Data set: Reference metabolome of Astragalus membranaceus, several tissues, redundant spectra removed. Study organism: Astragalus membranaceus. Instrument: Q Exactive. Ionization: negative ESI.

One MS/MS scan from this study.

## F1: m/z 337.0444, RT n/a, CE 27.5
    78.959 10 [O3P-]
    110.985 6 [CH4O4P-]
    111.020 100 [C4H3N2O2-]
    225.017 7 [C6H10O7P- loss of C4H4N2O2]
    337.044 22 [C10H14N2O9P- precursor]
Best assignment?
Ion C10H14N2O9P-, likely [M-H]- of C10H15N2O9P; structure open. Estimated probability 0.92.
Candidates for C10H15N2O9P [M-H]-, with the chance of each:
- COC1C(O)C(COP(=O)(O)O)OC1n1ccc(=O)[nH]c1=O 0.28
- COP(=O)(O)OCC1OC(n2ccc(=O)[nH]c2=O)C(O)C1O 0.10
- O=c1ccn(C2OC(C(O)CP(=O)(O)O)C(O)C2O)c(=O)[nH]1 0.08
- COCC1OC(n2ccc(=O)[nH]c2=O)C(O)C1OP(=O)(O)O 0.05
- O=c1ccn(C2OC(CO)C(OCP(=O)(O)O)C2O)c(=O)[nH]1 0.04
- other 0.45
